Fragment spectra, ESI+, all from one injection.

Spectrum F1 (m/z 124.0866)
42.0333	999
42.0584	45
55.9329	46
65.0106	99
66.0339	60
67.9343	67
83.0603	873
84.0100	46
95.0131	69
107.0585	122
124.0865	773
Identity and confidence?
Ion formula C6H10N3+; adduct and structure open. (p = 1.00). It comes off at 5.1 min.
Peak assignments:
- 124.0865 = C6H10N3+ (precursor)
- 83.0603 = C4H7N2+ (loss of C2H3N)
- 66.0339 = C4H4N+ (loss of C2H6N2)
- 42.0333 = C2H4N+ (loss of C4H6N2)

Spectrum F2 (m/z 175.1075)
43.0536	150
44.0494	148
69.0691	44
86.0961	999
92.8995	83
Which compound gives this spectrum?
C7H15N2O3+; most likely C7H14N2O3 as [M+H]+. No structure assigned. Class: Carboxylic acids and derivatives. (p = 1.00). It comes off at 3.6 min.
Peak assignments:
- 86.0961 = C5H12N+ (loss of C2H3NO3)
- 69.0691 = C5H9+ (loss of C2H6N2O3)
- 44.0494 = C2H6N+ (loss of C5H9NO3)
- 43.0536 = C3H7+ (loss of C4H8N2O3)
Candidates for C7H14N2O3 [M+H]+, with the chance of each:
- CC(C)CC(NC(N)=O)C(=O)O, p=0.26
- CC(C)CC(N)C(=O)NC(=O)O (in silico), p=0.05
- something else, p=0.69

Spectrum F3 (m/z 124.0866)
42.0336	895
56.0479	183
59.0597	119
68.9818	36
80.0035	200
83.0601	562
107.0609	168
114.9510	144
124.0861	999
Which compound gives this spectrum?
Ion formula C6H10N3+; adduct and structure open. (p = 1.00). It comes off at 4.7 min.
Peak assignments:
- 124.0861 = C6H10N3+ (precursor)
- 107.0609 = C6H7N2+ (loss of NH3)
- 83.0601 = C4H7N2+ (loss of C2H3N)
- 59.0597 = C2H7N2+ (loss of C4H3N)
- 42.0336 = C2H4N+ (loss of C4H6N2)

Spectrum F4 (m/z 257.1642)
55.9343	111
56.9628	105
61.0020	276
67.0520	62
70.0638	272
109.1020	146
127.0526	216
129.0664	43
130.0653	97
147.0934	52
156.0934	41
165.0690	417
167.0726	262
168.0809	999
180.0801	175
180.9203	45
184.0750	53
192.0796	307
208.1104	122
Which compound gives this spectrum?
C16H21N2O+; most likely C16H20N2O as [M+H]+. No structure assigned. (p = 0.91). It comes off at 3.9 min.
Peak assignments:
- 184.0750 = C12H10NO+ (loss of C4H11N)
- 180.0801 = C13H10N+ (loss of C3H11NO)
- 168.0809 = C12H10N+ (loss of C4H11NO)
- 167.0726 = C12H9N+•
- 165.0690 = C13H9+ (loss of C3H12N2O)
- 130.0653 = C9H8N+ (loss of C7H13NO)
Candidates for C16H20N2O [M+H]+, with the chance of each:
- Chanoclavine-I, CNC1Cc2c[nH]c3cccc(c23)C1C=C(C)CO, p=0.36
- Paliclavine, C=C(C)C(O)C1c2cccc3[nH]cc(c23)CC1NC, p=0.18
- CN1CC(C)(O)CC2c3cccc4[nH]cc(c34)CC21, p=0.08
- something else, p=0.38

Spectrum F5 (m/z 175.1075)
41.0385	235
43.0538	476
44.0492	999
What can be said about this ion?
C7H15N2O3+; most likely C7H14N2O3 as [M+H]+. No structure assigned. Class: Carboxylic acids and derivatives. (p = 0.99). It comes off at 3.6 min.
Peak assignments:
- 44.0492 = C2H6N+ (loss of C5H9NO3)
- 43.0538 = C3H7+ (loss of C4H8N2O3)
- 41.0385 = C3H5+ (loss of C4H10N2O3)
Candidates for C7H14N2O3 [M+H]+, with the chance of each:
- CC(C)CC(NC(N)=O)C(=O)O, p=0.12
- carbamoyl (2S)-2-amino-4-methylpentanoate, CC(C)CC(N)C(=O)OC(N)=O, p=0.06
- something else, p=0.82

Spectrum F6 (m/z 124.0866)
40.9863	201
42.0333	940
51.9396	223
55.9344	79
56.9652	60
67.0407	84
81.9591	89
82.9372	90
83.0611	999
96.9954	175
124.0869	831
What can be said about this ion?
Ion formula C6H10N3+; adduct and structure open. (p = 0.93). It comes off at 4.3 min.
Peak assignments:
- 124.0869 = C6H10N3+ (precursor)
- 83.0611 = C4H7N2+ (loss of C2H3N)
- 42.0333 = C2H4N+ (loss of C4H6N2)

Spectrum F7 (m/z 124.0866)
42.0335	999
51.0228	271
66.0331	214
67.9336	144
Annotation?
C6H10N3+; most likely C6H9N3 as [M+H]+. No structure assigned. (p = 0.97). It comes off at 5.1 min.
Peak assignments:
- 66.0331 = C4H4N+ (loss of C2H6N2)
- 51.0228 = C4H3+ (loss of C2H7N3)
- 42.0335 = C2H4N+ (loss of C4H6N2)

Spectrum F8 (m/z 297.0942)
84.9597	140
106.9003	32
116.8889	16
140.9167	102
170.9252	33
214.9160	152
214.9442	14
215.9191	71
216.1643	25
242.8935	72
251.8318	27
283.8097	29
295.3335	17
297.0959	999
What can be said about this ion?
Unknown. It comes off at 4.6 min.

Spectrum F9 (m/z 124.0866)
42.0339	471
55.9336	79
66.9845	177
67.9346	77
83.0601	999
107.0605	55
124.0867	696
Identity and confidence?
Ion formula C6H10N3+; adduct and structure open. (p = 1.00). It comes off at 4.3 min.
Peak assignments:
- 124.0867 = C6H10N3+ (precursor)
- 107.0605 = C6H7N2+ (loss of NH3)
- 83.0601 = C4H7N2+ (loss of C2H3N)
- 42.0339 = C2H4N+ (loss of C4H6N2)

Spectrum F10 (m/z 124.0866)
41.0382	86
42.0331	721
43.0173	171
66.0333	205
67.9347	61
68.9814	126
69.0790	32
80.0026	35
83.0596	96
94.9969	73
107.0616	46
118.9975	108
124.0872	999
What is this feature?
C6H10N3+; most likely C6H9N3 as [M+H]+. No structure assigned. (p = 0.93). It comes off at 4.7 min.
Peak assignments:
- 124.0872 = C6H10N3+ (precursor)
- 83.0596 = C4H7N2+ (loss of C2H3N)
- 66.0333 = C4H4N+ (loss of C2H6N2)
- 42.0331 = C2H4N+ (loss of C4H6N2)
- 41.0382 = C3H5+ (loss of C3H5N3)
Candidates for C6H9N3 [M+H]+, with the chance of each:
- 3,3'-Iminobispropanenitrile, N#CCCNCCC#N, p=0.15
- 2,4,6-trimethyl-1,3,5-triazine, Cc1nc(C)nc(C)n1, p=0.15
- Cyanomethine, Cc1cc(N)nc(C)n1, p=0.07
- something else, p=0.63

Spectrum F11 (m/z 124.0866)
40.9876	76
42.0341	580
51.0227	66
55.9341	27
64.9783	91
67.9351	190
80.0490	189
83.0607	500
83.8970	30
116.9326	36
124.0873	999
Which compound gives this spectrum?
Ion formula C6H10N3+; adduct and structure open. (p = 0.98). It comes off at 4.5 min.
Peak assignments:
- 124.0873 = C6H10N3+ (precursor)
- 83.0607 = C4H7N2+ (loss of C2H3N)
- 80.0490 = C5H6N+ (loss of CH4N2)
- 51.0227 = C4H3+ (loss of C2H7N3)
- 42.0341 = C2H4N+ (loss of C4H6N2)

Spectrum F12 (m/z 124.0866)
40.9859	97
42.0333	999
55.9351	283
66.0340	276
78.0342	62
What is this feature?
C6H10N3+; most likely C6H9N3 as [M+H]+. No structure assigned. (p = 0.94). It comes off at 5.1 min.
Peak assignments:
- 78.0342 = C5H4N+ (loss of CH6N2)
- 66.0340 = C4H4N+ (loss of C2H6N2)
- 42.0333 = C2H4N+ (loss of C4H6N2)
Candidates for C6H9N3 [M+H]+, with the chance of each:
- 2,4,6-trimethyl-1,3,5-triazine, Cc1nc(C)nc(C)n1, p=0.17
- 2-amino-4,6-dimethylpyrimidine, Cc1cc(C)nc(N)n1, p=0.05
- Cyanomethine, Cc1cc(N)nc(C)n1, p=0.04
- something else, p=0.74

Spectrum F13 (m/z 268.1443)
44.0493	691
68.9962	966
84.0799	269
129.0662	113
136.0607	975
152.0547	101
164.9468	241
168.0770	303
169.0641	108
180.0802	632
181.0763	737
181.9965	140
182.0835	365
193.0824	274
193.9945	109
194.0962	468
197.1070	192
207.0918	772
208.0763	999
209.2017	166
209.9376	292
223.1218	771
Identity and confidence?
Ergine, CN1CC(C(N)=O)C=C2c3cccc4[nH]cc(c34)CC21 or a close isomer (C16H17N3O, [M+H]+). (p = 0.98). It comes off at 3.5 min.
Peak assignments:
- 223.1218 = C15H15N2+ (loss of CH3NO)
- 208.0763 = C14H10NO+ (loss of C2H8N2)
- 207.0918 = C14H11N2+ (loss of C2H7NO)
- 197.1070 = C13H13N2+ (loss of C3H5NO)
- 194.0962 = C14H12N+ (loss of C2H6N2O)
- 182.0835 = C12H10N2+•
- 181.0763 = C12H9N2+ (loss of C4H9NO)
- 180.0802 = C13H10N+ (loss of C3H8N2O)
- 169.0641 = C12H9O+ (loss of C4H9N3)
- 84.0799 = C5H10N+ (loss of C11H8N2O)
- 44.0493 = C2H6N+
Candidates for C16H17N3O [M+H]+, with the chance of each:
- Ergine, CN1CC(C(N)=O)C=C2c3cccc4[nH]cc(c34)CC21, p=0.42
- something else, p=0.58

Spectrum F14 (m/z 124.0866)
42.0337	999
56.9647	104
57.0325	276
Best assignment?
Ion formula C6H10N3+; adduct and structure open. (p = 0.95). It comes off at 4.3 min.
Peak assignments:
- 42.0337 = C2H4N+ (loss of C4H6N2)
Candidates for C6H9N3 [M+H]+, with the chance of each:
- benzene-1,2,4-triamine, Nc1ccc(N)c(N)c1, p=0.12
- 3,3'-Iminobispropanenitrile, N#CCCNCCC#N, p=0.08
- benzene-1,3,5-triamine, Nc1cc(N)cc(N)c1, p=0.06
- 2-amino-4,6-dimethylpyrimidine, Cc1cc(C)nc(N)n1, p=0.05
- something else, p=0.69

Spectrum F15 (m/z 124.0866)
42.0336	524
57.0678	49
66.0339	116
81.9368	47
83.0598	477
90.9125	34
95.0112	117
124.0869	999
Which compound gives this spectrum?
Ion formula C6H10N3+; adduct and structure open. (p = 0.98). It comes off at 5.2 min.
Peak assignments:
- 124.0869 = C6H10N3+ (precursor)
- 83.0598 = C4H7N2+ (loss of C2H3N)
- 66.0339 = C4H4N+ (loss of C2H6N2)
- 42.0336 = C2H4N+ (loss of C4H6N2)

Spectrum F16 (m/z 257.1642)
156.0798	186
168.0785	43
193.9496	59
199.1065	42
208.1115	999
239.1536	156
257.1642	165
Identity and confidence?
C16H21N2O+; most likely C16H20N2O as [M+H]+. No structure assigned. (p = 0.99). It comes off at 4.2 min.
Peak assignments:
- 257.1642 = C16H21N2O+ (precursor)
- 239.1536 = C16H19N2+ (loss of H2O)
- 208.1115 = C15H14N+ (loss of CH7NO)
- 156.0798 = C11H10N+ (loss of C5H11NO)
Candidates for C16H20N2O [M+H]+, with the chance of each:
- Chanoclavine-I, CNC1Cc2c[nH]c3cccc(c23)C1C=C(C)CO, p=0.30
- Fumigaclavine B, CC1CN(C)C2Cc3c[nH]c4cccc(c34)C2C1O, p=0.24
- Paliclavine, C=C(C)C(O)C1c2cccc3[nH]cc(c23)CC1NC, p=0.10
- something else, p=0.36

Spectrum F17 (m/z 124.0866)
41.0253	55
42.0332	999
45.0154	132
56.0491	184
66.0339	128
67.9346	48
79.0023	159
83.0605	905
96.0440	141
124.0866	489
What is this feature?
Ion formula C6H10N3+; adduct and structure open. (p = 1.00). It comes off at 4.8 min.
Peak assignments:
- 124.0866 = C6H10N3+ (precursor)
- 83.0605 = C4H7N2+ (loss of C2H3N)
- 66.0339 = C4H4N+ (loss of C2H6N2)
- 56.0491 = C3H6N+ (loss of C3H4N2)
- 42.0332 = C2H4N+ (loss of C4H6N2)

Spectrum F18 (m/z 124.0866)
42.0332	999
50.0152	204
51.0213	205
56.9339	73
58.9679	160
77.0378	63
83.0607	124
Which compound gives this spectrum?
C6H10N3+; most likely C6H9N3 as [M+H]+. No structure assigned. (p = 0.98). It comes off at 4.1 min.
Peak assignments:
- 83.0607 = C4H7N2+ (loss of C2H3N)
- 50.0152 = C4H2+•
- 42.0332 = C2H4N+ (loss of C4H6N2)
Candidates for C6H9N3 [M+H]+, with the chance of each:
- 3,3'-Iminobispropanenitrile, N#CCCNCCC#N, p=0.49
- something else, p=0.51

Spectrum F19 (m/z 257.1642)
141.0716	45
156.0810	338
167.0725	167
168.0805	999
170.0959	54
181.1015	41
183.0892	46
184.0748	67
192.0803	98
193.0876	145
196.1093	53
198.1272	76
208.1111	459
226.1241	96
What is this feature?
[M+H]+, C16H20N2O, CNC1Cc2c[nH]c3cccc(c23)C1C=C(C)CO, Chanoclavine-I [level 2]. It comes off at 3.8 min.
Peak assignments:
- 208.1111 = C15H14N+ (loss of CH7NO)
- 198.1272 = C14H16N+ (loss of C2H5NO)
- 193.0876 = C14H11N+•
- 181.1015 = C14H13+ (loss of C2H8N2O)
- 170.0959 = C12H12N+ (loss of C4H9NO)
- 168.0805 = C12H10N+ (loss of C4H11NO)
- 167.0725 = C12H9N+•
- 156.0810 = C11H10N+ (loss of C5H11NO)

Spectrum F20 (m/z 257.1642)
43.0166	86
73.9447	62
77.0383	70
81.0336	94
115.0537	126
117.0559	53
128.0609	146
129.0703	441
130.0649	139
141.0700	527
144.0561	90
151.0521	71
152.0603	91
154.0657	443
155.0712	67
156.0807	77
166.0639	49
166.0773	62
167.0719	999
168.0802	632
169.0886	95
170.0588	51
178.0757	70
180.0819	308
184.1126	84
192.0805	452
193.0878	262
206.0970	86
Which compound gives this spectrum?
[M+H]+ of Chanoclavine-I (C16H20N2O); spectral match. CNC1Cc2c[nH]c3cccc(c23)C1C=C(C)CO. It comes off at 3.8 min.
Peak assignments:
- 193.0878 = C14H11N+•
- 168.0802 = C12H10N+ (loss of C4H11NO)
- 167.0719 = C12H9N+•
- 156.0807 = C11H10N+ (loss of C5H11NO)
- 154.0657 = C11H8N+ (loss of C5H13NO)
- 141.0700 = C11H9+ (loss of C5H12N2O)
- 130.0649 = C9H8N+ indolylmethyl (quinolinium)
- 129.0703 = C10H9+ (loss of C6H12N2O)
- 128.0609 = C10H8+•
- 115.0537 = C9H7+ (loss of C7H14N2O)

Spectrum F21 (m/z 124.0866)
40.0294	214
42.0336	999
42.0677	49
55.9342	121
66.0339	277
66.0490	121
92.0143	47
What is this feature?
C6H10N3+; most likely C6H9N3 as [M+H]+. No structure assigned. (p = 0.95). It comes off at 3.7 min.
Peak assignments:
- 66.0339 = C4H4N+ (loss of C2H6N2)
- 42.0336 = C2H4N+ (loss of C4H6N2)
Candidates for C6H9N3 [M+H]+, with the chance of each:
- 2-amino-4,6-dimethylpyrimidine, Cc1cc(C)nc(N)n1, p=0.41
- 2,5-dimethylpyrimidin-4-amine, Cc1ncc(C)c(N)n1, p=0.13
- something else, p=0.46

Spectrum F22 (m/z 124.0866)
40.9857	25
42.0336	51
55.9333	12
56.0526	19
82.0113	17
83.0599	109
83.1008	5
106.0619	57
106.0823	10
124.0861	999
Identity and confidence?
Ion formula C6H10N3+; adduct and structure open. (p = 1.00). It comes off at 4.0 min.
Peak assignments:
- 124.0861 = C6H10N3+ (precursor)
- 83.0599 = C4H7N2+ (loss of C2H3N)
- 42.0336 = C2H4N+ (loss of C4H6N2)

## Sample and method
Species: Aspergillus section Flavi
Mass spectrometer: Agilent Quadrupole Time-of-Flight LC/MS
Medium: Czapek yeast agar (CYA)
Material: agar culture plugs
Extract: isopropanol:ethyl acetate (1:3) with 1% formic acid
Time: 7 days
Project: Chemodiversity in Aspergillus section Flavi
